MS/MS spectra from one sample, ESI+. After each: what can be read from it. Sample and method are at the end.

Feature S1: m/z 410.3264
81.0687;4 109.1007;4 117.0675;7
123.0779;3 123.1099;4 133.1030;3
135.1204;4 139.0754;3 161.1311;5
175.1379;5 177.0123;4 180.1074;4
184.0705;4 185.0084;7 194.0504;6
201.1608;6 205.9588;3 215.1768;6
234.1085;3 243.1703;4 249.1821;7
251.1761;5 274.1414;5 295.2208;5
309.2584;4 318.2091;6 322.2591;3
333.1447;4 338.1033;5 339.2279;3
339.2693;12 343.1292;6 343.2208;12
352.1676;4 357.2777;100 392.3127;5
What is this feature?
Composition C24H44NO4+; not identified further. Likely class: Steroids and steroid derivatives. tR 654 s.
Chance of each structure for C24H40O4 [M+NH4]+: Hyodeoxycholic acid, CC(CCC(=O)O)C1CCC2C3CC(O)C4CC(O)CCC4(C)C3CCC12C, p=7%; Deoxycholic acid, CC(CCC(=O)O)C1CCC2C3CCC4CC(O)CCC4(C)C3CC(O)C12C, p=4%; not listed, p=89%
Peak assignments: 357.2777: C24H37O2+ (loss of 2 H2O + NH3); 161.1311: C12H17+

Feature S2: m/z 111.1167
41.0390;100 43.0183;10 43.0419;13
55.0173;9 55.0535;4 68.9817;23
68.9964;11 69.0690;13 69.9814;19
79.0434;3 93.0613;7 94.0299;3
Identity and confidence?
Composition C8H15+; not identified further. tR 658 s.
Peak assignments: 69.0690: C5H9+ (loss of C3H6); 55.0535: C4H7+ (loss of C4H8); 41.0390: C3H5+ (loss of C5H10)

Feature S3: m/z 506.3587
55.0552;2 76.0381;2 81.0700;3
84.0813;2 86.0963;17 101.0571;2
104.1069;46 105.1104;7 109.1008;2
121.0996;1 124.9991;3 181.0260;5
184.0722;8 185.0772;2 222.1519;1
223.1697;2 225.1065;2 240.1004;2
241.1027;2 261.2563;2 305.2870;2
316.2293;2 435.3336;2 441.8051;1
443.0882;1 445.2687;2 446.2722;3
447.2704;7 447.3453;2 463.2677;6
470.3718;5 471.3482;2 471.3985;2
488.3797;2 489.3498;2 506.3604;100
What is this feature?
Composition C26H53NO6P+; not identified further. Likely class: Glycerophospholipids. tR 701 s.
Peak assignments: 506.3604: C26H53NO6P+ precursor; 223.1697: C14H23O2+; 184.0722: C5H15NO4P+; 181.0260: C5H10O5P+; 124.9991: C2H6O4P+; 104.1069: C5H14NO+; 86.0963: C5H12N+; 84.0813: C5H10N+; 81.0700: C6H9+; 76.0381: C2H6NO2+

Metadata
Organism or sample type: Homo sapiens
Mass spectrometer: 6545 Q-TOF LC/MS
Study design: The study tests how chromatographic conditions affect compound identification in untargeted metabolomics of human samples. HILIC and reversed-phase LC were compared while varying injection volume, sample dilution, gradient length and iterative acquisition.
Method: reversed-phase LC
Dose: 5 uL injection
Title: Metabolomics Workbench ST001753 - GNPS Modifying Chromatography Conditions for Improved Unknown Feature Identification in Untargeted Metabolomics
